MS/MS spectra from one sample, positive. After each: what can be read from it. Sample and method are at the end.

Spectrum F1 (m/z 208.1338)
58.0654 [8](C3H8N+ loss of C9H10O2) 91.0546 [12](C7H7+ loss of C5H11NO2) 99.9617 [6] 100.0762 [7](C5H10NO+ loss of C7H8O) 105.0703 [31](C8H9+ loss of C4H9NO2) 107.0495 [7](C7H7O+ loss of C5H11NO) 120.0815 [15](C8H10N+ loss of C4H8O2) 121.0509 [6]
123.0810 [11](C8H11O+ loss of C4H7NO) 133.0654 [35](C9H9O+ loss of C3H9NO) 143.9211 [7] 148.0764 [12](C9H10NO+ loss of C3H8O) 149.0603 [80](C9H9O2+ loss of C3H9N) 151.0759 [100](C9H11O2+ loss of C3H7N) 158.0995 [7] 162.0548 [7]
162.0918 [22](C10H12NO+ loss of C2H6O) 163.0757 [8](C10H11O2+ loss of C2H7N) 164.0057 [12] 166.0866 [9](C9H12NO2+ loss of C3H6) 167.0553 [7] 167.1192 [7] 180.0670 [7] 180.1017 [8](C10H14NO2+ loss of C2H4)
190.0508 [10] 190.0864 [41] 195.0519 [38] 208.1336 [81](C12H18NO2+ precursor)
Assignment: Composition C12H18NO2+; not identified further. (p = 0.99). It comes off at 502 s.

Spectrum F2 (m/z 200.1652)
57.0703 [2] 98.0968 [17](C6H12N+ loss of C5H10O2) 100.0759 [2] 144.1023 [7](C7H14NO2+ loss of C4H8) 154.1595 [78](C10H20N+ loss of CH2O2) 200.1652 [100](C11H22NO2+ precursor)
Assignment: Ion C11H22NO2+, likely [M+H]+ of C11H21NO2; structure open. Likely class: Carboxylic acids and derivatives. (p = 0.95). It comes off at 503 s.

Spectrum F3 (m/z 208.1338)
58.0655 [11](C3H8N+ loss of C9H10O2) 58.9278 [5] 70.9630 [4] 91.0545 [11](C7H7+ loss of C5H11NO2) 105.0704 [30](C8H9+ loss of C4H9NO2) 120.0811 [8](C8H10N+ loss of C4H8O2) 133.0652 [26](C9H9O+ loss of C3H9NO) 148.0764 [7](C9H10NO+ loss of C3H8O)
149.0601 [71](C9H9O2+ loss of C3H9N) 151.0760 [100](C9H11O2+ loss of C3H7N) 158.0977 [9](C11H12N+ loss of CH6O2) 162.0918 [10](C10H12NO+ loss of C2H6O) 163.0748 [9] 164.0054 [12] 166.0865 [7](C9H12NO2+ loss of C3H6) 167.0567 [8]
190.0872 [25] 190.1237 [8](C12H16NO+ loss of H2O) 191.9953 [6] 195.0518 [23] 208.1342 [85](C12H18NO2+ precursor)
Assignment: Composition C12H18NO2+; not identified further. (p = 0.99). It comes off at 505 s.

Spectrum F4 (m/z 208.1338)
58.0653 [6](C3H8N+ loss of C9H10O2) 76.0758 [8](C3H10NO+ loss of C9H8O) 85.9458 [7] 91.0541 [10](C7H7+ loss of C5H11NO2) 96.0682 [7] 99.9609 [6] 104.0057 [5] 105.0702 [38](C8H9+ loss of C4H9NO2)
120.0809 [12](C8H10N+ loss of C4H8O2) 133.0651 [32](C9H9O+ loss of C3H9NO) 148.0756 [19](C9H10NO+ loss of C3H8O) 149.0603 [72](C9H9O2+ loss of C3H9N) 151.0759 [100](C9H11O2+ loss of C3H7N) 158.0982 [14] 162.0915 [14](C10H12NO+ loss of C2H6O) 163.0751 [15](C10H11O2+ loss of C2H7N)
164.0049 [10] 166.0865 [10](C9H12NO2+ loss of C3H6) 177.0408 [7] 180.1009 [7] 184.1671 [6] 190.0871 [29] 195.0506 [22] 208.1340 [78](C12H18NO2+ precursor)
Assignment: Composition C12H18NO2+; not identified further. (p = 0.99). It comes off at 509 s.

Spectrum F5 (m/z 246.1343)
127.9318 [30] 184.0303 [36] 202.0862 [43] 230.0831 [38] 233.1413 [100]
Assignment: No annotation. It comes off at 517 s.

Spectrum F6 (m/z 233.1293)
67.9406 [6] 80.0498 [9](C5H6N+ loss of C8H11NO2) 121.0764 [16](C7H9N2+ loss of C6H8O2) 139.0871 [78](C7H11N2O+ loss of C6H6O) 141.0658 [13](C6H9N2O2+ loss of C7H8) 144.0657 [10] 145.1008 [7](C11H13+ loss of C2H4N2O2) 146.0603 [15](C9H8NO+ loss of C4H9NO)
159.0921 [100](C10H11N2+ loss of C3H6O2) 161.1073 [13](C10H13N2+ loss of C3H4O2) 187.0873 [74](C11H11N2O+ loss of C2H6O) 189.1022 [18](C11H13N2O+ loss of C2H4O) 215.0830 [48] 215.1178 [9](C13H15N2O+ loss of H2O) 233.1298 [16](C13H17N2O2+ precursor)
Assignment: Ion formula probably C13H17N2O2+. (p = 0.83). It comes off at 520 s.

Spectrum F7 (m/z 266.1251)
59.0495 [12](C3H7O+) 99.0444 [6](C5H7O2+ loss of C6H9N5O) 112.9907 [5] 117.0547 [11](C5H9O3+ loss of C6H7N5) 126.9189 [5] 150.0780 [100](C6H8N5+ loss of C5H8O3) 154.1471 [4] 157.0502 [12]
206.1226 [4] 234.0708 [5] 248.1288 [6]
Assignment: Ion C11H16N5O3+, likely [M+H]+ of C11H15N5O3; structure open. Likely class: Purine nucleosides. (p = 0.97). It comes off at 534 s.
Candidates for C11H15N5O3 [M+H]+, with the chance of each: N6-Methyl-deoxyadenosine, CNc1ncnc2c1ncn2C1CC(O)C(CO)O1 (25%) | C=C1NC(N)=Nc2c1ncn2C1CC(O)C(CO)O1 (3%) | none of these (72%)

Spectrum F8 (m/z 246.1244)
56.0498 [9](C3H6N+ loss of C10H10N2O2) 70.0653 [3] 83.0608 [41](C4H7N2+ loss of C9H9NO2) 84.0810 [8] 85.0288 [7] 85.0649 [4] 94.0651 [5](C6H8N+ loss of C7H8N2O2) 96.0811 [6](C6H10N+ loss of C7H6N2O2)
104.0498 [40](C7H6N+ loss of C6H10N2O2) 114.0917 [75] 159.0926 [12](C10H11N2+ loss of C3H5NO2) 167.0190 [4] 168.1018 [5] 186.1131 [9] 187.0881 [5](C11H11N2O+ loss of C2H5NO) 193.0337 [3]
204.1142 [40](C11H14N3O+ loss of C2H2O) 213.0900 [5] 218.0825 [5] 228.1129 [100](C13H14N3O+ loss of H2O)
Assignment: Formula C13H15N3O2, ion [M+H]+. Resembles 4-Acetamidoantipyrine (CC(=O)Nc1c(C)n(C)n(-c2ccccc2)c1=O) but not peak for peak; possibly an isomer. Belongs to Azoles. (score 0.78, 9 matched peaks). It comes off at 537 s.

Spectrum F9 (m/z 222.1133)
58.0655 [51](C3H8N+ loss of C9H8O3) 60.0811 [7](C3H10N+ loss of C9H6O3) 91.0546 [17](C7H7+ loss of C5H9NO3) 113.9543 [9] 119.0496 [69](C8H7O+ loss of C4H9NO2) 135.0451 [14](C8H7O2+ loss of C4H9NO) 162.0549 [6](C9H8NO2+ loss of C3H8O) 162.0917 [9](C10H12NO+ loss of C2H4O2)
163.0392 [20](C9H7O3+ loss of C3H9N) 163.0756 [11](C10H11O2+ loss of C2H5NO) 175.9552 [6] 176.0715 [13](C10H10NO2+ loss of C2H6O) 176.1071 [14](C11H14NO+ loss of CH2O2) 177.1282 [12] 178.1232 [50](C11H16NO+ loss of CO2) 204.0669 [13]
204.1036 [12] 222.1130 [100](C12H16NO3+ precursor)
Assignment: Composition C12H16NO3+; not identified further. (p = 0.99). It comes off at 545 s.

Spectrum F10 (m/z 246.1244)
56.0499 [11](C3H6N+ loss of C10H10N2O2) 83.0607 [38](C4H7N2+ loss of C9H9NO2) 85.0762 [2](C4H9N2+ loss of C9H7NO2) 94.0655 [4](C6H8N+ loss of C7H8N2O2) 104.0498 [37](C7H6N+ loss of C6H10N2O2) 145.0763 [3](C9H9N2+ loss of C4H7NO2) 159.0924 [11](C10H11N2+ loss of C3H5NO2) 173.0721 [5](C10H9N2O+ loss of C3H7NO)
187.0874 [8](C11H11N2O+ (piece *c1c(C)n(C)n(-c2ccccc2)c1=O)) 204.1139 [48](C11H14N3O+ loss of C2H2O) 213.0910 [4] 228.1139 [100](C13H14N3O+ loss of H2O)
Assignment: Putatively 4-Acetamidoantipyrine (C13H15N3O2, [M+H]+): CC(=O)Nc1c(C)n(C)n(-c2ccccc2)c1=O. Compound class: Organoheterocyclic compounds > Azoles. It comes off at 547 s.

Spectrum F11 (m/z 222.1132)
58.0655 [49](C3H8N+ loss of C9H8O3) 66.0123 [6] 69.0403 [5] 87.0443 [9](C4H7O2+ loss of C8H9NO) 91.0545 [10](C7H7+ loss of C5H9NO3) 113.9542 [11] 114.0647 [6] 117.1477 [6]
119.0496 [50](C8H7O+ loss of C4H9NO2) 135.0446 [13](C8H7O2+ loss of C4H9NO) 163.0391 [34](C9H7O3+ loss of C3H9N) 163.0760 [11](C10H11O2+ loss of C2H5NO) 176.0720 [9](C10H10NO2+ loss of C2H6O) 177.1270 [11] 178.1234 [47](C11H16NO+ loss of CO2) 180.0612 [7]
204.0624 [9] 204.1026 [14](C12H14NO2+ loss of H2O) 222.1128 [100](C12H16NO3+ precursor)
Assignment: Composition C12H16NO3+; not identified further. (p = 0.99). It comes off at 549 s.

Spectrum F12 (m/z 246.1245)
56.0499 [8](C3H6N+ loss of C10H10N2O2) 83.0607 [36](C4H7N2+ loss of C9H9NO2) 85.0289 [6] 93.1290 [4] 94.0655 [6](C6H8N+ loss of C7H8N2O2) 102.0917 [4] 104.0079 [4] 104.0498 [37](C7H6N+ loss of C6H10N2O2)
159.0926 [14](C10H11N2+ loss of C3H5NO2) 204.1147 [45] 228.0664 [9] 228.1133 [100](C13H14N3O+ loss of H2O)
Assignment: [M+H]+, C13H15N3O2, CC(=O)Nc1c(C)n(C)n(-c2ccccc2)c1=O, 4-Acetamidoantipyrine [level 2]. Belongs to Organoheterocyclic compounds / Azoles. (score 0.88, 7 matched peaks). It comes off at 551 s.

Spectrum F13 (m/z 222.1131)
58.0655 [42](C3H8N+ loss of C9H8O3) 91.0545 [13](C7H7+ loss of C5H9NO3) 97.8965 [5] 113.9541 [14] 119.0495 [66](C8H7O+ loss of C4H9NO2) 135.0443 [17](C8H7O2+ loss of C4H9NO) 157.9438 [7] 163.0396 [24](C9H7O3+ loss of C3H9N)
163.0760 [9](C10H11O2+ loss of C2H5NO) 168.0193 [5] 176.1074 [10](C11H14NO+ loss of CH2O2) 177.1286 [12] 178.1232 [43](C11H16NO+ loss of CO2) 204.1020 [8](C12H14NO2+ loss of H2O) 222.1126 [100](C12H16NO3+ precursor)
Assignment: Composition C12H16NO3+; not identified further. (p = 0.99). It comes off at 553 s.

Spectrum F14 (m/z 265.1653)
59.0496 [100](C3H7O+) 103.0759 [7](C5H11O2+ loss of C7H14O4) 131.0708 [18](C6H11O3+ loss of C6H14O3) 151.0872 [3] 163.0734 [14] 203.1049 [5] 221.1158 [3] 247.1117 [6]
Assignment: Ion C12H25O6+, likely [M+H]+ of C12H24O6; structure open. (p = 0.95). It comes off at 556 s.

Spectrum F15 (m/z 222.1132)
58.0655 [34](C3H8N+ loss of C9H8O3) 91.0543 [12](C7H7+ loss of C5H9NO3) 113.9540 [11] 114.1139 [5] 119.0495 [52](C8H7O+ loss of C4H9NO2) 135.0447 [15](C8H7O2+ loss of C4H9NO) 163.0395 [24](C9H7O3+ loss of C3H9N) 163.0755 [12](C10H11O2+ loss of C2H5NO)
176.0720 [6](C10H10NO2+ loss of C2H6O) 176.1074 [40](C11H14NO+ loss of CH2O2) 177.1273 [9] 178.1232 [34](C11H16NO+ loss of CO2) 204.0658 [8] 204.1026 [12](C12H14NO2+ loss of H2O) 222.1125 [100](C12H16NO3+ precursor)
Assignment: Composition C12H16NO3+; not identified further. (p = 0.99). It comes off at 557 s.

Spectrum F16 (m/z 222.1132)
58.0655 [52](C3H8N+ loss of C9H8O3) 59.0734 [6] 91.0546 [19](C7H7+ loss of C5H9NO3) 113.9539 [15] 119.0495 [74](C8H7O+ loss of C4H9NO2) 135.0446 [17](C8H7O2+ loss of C4H9NO) 162.0905 [6] 163.0394 [24](C9H7O3+ loss of C3H9N)
163.1241 [8] 176.0715 [12](C10H10NO2+ loss of C2H6O) 176.1065 [7] 177.1283 [18] 178.1231 [44](C11H16NO+ loss of CO2) 194.0805 [7] 194.1190 [7](C11H16NO2+ loss of CO) 204.0855 [7]
204.1030 [27](C12H14NO2+ loss of H2O) 222.1125 [100](C12H16NO3+ precursor)
Assignment: Composition C12H16NO3+; not identified further. (p = 0.99). It comes off at 564 s.

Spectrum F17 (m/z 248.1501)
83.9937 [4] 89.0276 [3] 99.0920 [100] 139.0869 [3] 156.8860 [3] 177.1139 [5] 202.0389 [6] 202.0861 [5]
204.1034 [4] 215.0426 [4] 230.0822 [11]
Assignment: Unknown. It comes off at 578 s.

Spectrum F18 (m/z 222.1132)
58.0655 [35](C3H8N+ loss of C9H8O3) 59.9646 [5] 69.0414 [4] 91.0543 [12](C7H7+ loss of C5H9NO3) 113.9541 [6] 114.9077 [5] 119.0495 [52](C8H7O+ loss of C4H9NO2) 135.0446 [10](C8H7O2+ loss of C4H9NO)
149.0237 [39](C8H5O3+ loss of C4H11N) 163.0392 [23](C9H7O3+ loss of C3H9N) 163.0753 [11](C10H11O2+ loss of C2H5NO) 176.1064 [6] 177.1281 [6] 178.1233 [39](C11H16NO+ loss of CO2) 198.8013 [5] 204.1021 [13](C12H14NO2+ loss of H2O)
222.1131 [100](C12H16NO3+ precursor)
Assignment: Composition C12H16NO3+; not identified further. (p = 1.00). It comes off at 578 s.
Candidates for C12H16NO3 [M]+, with the chance of each: C[N+](C)(C)CC(=O)c1ccc(C(=O)O)cc1 (in silico) (9%) | C[N+](C)(C)C(C(=O)O)C(=O)c1ccccc1 (in silico) (7%) | none of these (84%)

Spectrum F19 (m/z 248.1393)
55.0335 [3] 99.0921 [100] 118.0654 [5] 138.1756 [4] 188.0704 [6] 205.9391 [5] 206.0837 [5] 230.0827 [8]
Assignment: Unassigned. It comes off at 579 s.

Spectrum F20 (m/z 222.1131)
58.0655 [42](C3H8N+ loss of C9H8O3) 81.0338 [8](C5H5O+ loss of C7H11NO2) 91.0543 [12](C7H7+ loss of C5H9NO3) 107.1388 [7] 119.0496 [63](C8H7O+ loss of C4H9NO2) 135.0450 [8](C8H7O2+ loss of C4H9NO) 149.0238 [11](C8H5O3+ loss of C4H11N) 163.0401 [26](C9H7O3+ loss of C3H9N)
163.0753 [15](C10H11O2+ loss of C2H5NO) 172.9565 [8] 176.1080 [7](C11H14NO+ loss of CH2O2) 178.1229 [49](C11H16NO+ loss of CO2) 194.0780 [8] 204.1029 [18](C12H14NO2+ loss of H2O) 222.1126 [100](C12H16NO3+ precursor)
Assignment: Composition C12H16NO3+; not identified further. (p = 1.00). It comes off at 583 s.
Candidates for C12H16NO3 [M]+, with the chance of each: C[N+](C)(C)CC(=O)c1ccc(C(=O)O)cc1 (in silico) (9%) | C[N+](C)(C)C(C(=O)O)C(=O)c1ccccc1 (in silico) (7%) | none of these (84%)

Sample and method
Acquired on: Q Exactive
Preparation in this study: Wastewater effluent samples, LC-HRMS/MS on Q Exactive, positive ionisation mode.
Method: positive mode LC-MS/MS Q Exactive
Material: wastewater effluent
Project: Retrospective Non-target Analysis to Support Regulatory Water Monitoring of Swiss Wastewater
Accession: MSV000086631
